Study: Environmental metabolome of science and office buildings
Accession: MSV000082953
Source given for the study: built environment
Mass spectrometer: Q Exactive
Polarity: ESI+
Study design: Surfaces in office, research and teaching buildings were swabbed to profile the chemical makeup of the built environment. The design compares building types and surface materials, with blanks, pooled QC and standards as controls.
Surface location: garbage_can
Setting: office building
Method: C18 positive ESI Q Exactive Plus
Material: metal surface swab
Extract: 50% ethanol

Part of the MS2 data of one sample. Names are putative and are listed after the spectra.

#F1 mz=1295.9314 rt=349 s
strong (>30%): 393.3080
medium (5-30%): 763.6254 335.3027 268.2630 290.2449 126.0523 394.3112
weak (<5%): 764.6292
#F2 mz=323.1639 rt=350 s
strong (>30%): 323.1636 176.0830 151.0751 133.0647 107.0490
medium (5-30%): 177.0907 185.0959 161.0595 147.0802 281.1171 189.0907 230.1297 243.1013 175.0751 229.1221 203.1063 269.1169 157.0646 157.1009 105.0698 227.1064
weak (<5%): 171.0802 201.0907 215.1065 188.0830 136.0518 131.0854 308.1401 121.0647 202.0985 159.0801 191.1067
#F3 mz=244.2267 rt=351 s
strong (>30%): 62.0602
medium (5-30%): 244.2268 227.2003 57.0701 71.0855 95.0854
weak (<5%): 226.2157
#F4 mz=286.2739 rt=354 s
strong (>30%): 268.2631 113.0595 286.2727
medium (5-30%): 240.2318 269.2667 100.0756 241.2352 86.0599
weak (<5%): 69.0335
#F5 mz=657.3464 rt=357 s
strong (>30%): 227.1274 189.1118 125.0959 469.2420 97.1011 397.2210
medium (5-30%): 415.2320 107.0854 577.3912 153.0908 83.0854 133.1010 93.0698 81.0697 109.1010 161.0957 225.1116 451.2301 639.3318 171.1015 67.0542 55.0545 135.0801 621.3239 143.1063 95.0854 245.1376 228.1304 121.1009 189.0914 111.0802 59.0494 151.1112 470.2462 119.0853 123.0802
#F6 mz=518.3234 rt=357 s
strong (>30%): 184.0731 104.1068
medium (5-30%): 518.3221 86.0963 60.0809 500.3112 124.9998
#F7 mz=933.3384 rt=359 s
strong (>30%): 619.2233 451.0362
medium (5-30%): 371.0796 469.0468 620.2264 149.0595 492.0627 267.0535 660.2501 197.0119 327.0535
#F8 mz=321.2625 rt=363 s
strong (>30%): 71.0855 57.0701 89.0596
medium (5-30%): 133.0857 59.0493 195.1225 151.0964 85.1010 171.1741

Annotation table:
F1 (1295.9314): No annotation.
F2 (323.1639): Best ion formula, uncertain: C21H23O3+. This ion alone may not settle the call.
Peak assignments: 323.1636 = precursor; 281.1171 = C18H17O3+ loss of C3H6; 269.1169 = C17H17O3+ loss of C4H6; 243.1013 = C15H15O3+ loss of C6H8; 230.1297 = C15H18O2+•; 229.1221 = C15H17O2+ loss of C6H6O; 227.1064 = C15H15O2+ loss of C6H8O; 215.1065 = C14H15O2+; 203.1063 = C13H15O2+; 201.0907 = C13H13O2+; 191.1067 = C12H15O2+; 189.0907 = C12H13O2+; 185.0959 = C13H13O+; 177.0907 = C11H13O2+; 176.0830 = C11H12O2+•; 175.0751 = C11H11O2+; 171.0802 = C12H11O+; 161.0595 = C10H9O2+; 159.0801 = C11H11O+; 157.1009 = C12H13+; 157.0646 = C11H9O+; 151.0751 = C9H11O2+; 147.0802 = C10H11O+; 133.0647 = C9H9O+; 131.0854 = C10H11+; 121.0647 = C8H9O+; 107.0490 = C7H7O+; 105.0698 = C8H9+
F3 (244.2267): C14H29NO2, seen as [M+H]+. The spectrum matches N-lauroylethanolamine, CCCCCCCCCCCC(=O)NCCO (MSI level 2). Shorthand NAE 12:0. Chain, branch and double-bond positions are not determined.
Peak assignments: 244.2268 = precursor; 227.2003 = C14H27O2+ loss of NH3; 226.2157 = C14H28NO+ loss of H2O; 95.0854 = C7H11+; 71.0855 = C5H11+; 62.0602 = C2H8NO+; 57.0701 = C4H9+
F4 (286.2739): Ion C17H36NO2+, likely [M+H]+ of C17H35NO2; structure open.
Peak assignments: 286.2727 = precursor; 268.2631 = C17H34NO+ loss of H2O; 240.2318 = C15H30NO+ loss of C2H6O; 113.0595 = C6H9O2+; 100.0756 = C5H10NO+; 86.0599 = C4H8NO+; 69.0335 = C4H5O+
F5 (657.3464): Ion C33H53O13+, likely [M+H]+ of C33H52O13; structure open.
Peak assignments: 469.2420 = C24H37O9+; 415.2320 = C21H35O8+; 397.2210 = C21H33O7+; 245.1376 = C12H21O5+; 227.1274 = C12H19O4+; 225.1116 = C12H17O4+; 189.1118 = C9H17O4+; 189.0914 = C12H13O2+; 171.1015 = C9H15O3+; 161.0957 = C11H13O+; 153.0908 = C9H13O2+; 151.1112 = C10H15O+; 143.1063 = C8H15O2+; 135.0801 = C9H11O+; 133.1010 = C10H13+; 125.0959 = C8H13O+; 123.0802 = C8H11O+; 121.1009 = C9H13+; 119.0853 = C9H11+; 111.0802 = C7H11O+; 109.1010 = C8H13+; 107.0854 = C8H11+; 97.1011 = C7H13+; 95.0854 = C7H11+; 93.0698 = C7H9+; 83.0854 = C6H11+; 81.0697 = C6H9+; 67.0542 = C5H7+; 59.0494 = C3H7O+; 55.0545 = C4H7+
F6 (518.3234): Lipid: LPC 18:3 (C26H48NO7P, [M+H]+).
Peak assignments: 518.3221 = precursor; 184.0731 = C5H15NO4P+; 124.9998 = C2H6O4P+; 104.1068 = C5H14NO+; 86.0963 = C5H12N+; 60.0809 = C3H10N+
F7 (933.3384): Unassigned.
F8 (321.2625): Ion C17H37O5+, likely [M+H]+ of C17H36O5; structure open.
Structure candidates for C17H36O5 [M+H]+, most likely first: 2-[2-[2-(2-nonoxyethoxy)ethoxy]ethoxy]ethanol, CCCCCCCCCOCCOCCOCCOCCO: 0.34; 2-[2-[2-[2-(3-methyloctoxy)ethoxy]ethoxy]ethoxy]ethanol, CCCCCC(C)CCOCCOCCOCCOCCO: 0.04; 2-[2-[2-[2-(2-methyloctoxy)ethoxy]ethoxy]ethoxy]ethanol, CCCCCCC(C)COCCOCCOCCOCCO: 0.03; 2-[2-[2-[2-(7-methyloctoxy)ethoxy]ethoxy]ethoxy]ethanol, CC(C)CCCCCCOCCOCCOCCOCCO: 0.03; something else: 0.56
Peak assignments: 195.1225 = C8H19O5+; 171.1741 = C11H23O+; 151.0964 = C6H15O4+; 85.1010 = C6H13+; 71.0855 = C5H11+; 59.0493 = C3H7O+; 57.0701 = C4H9+
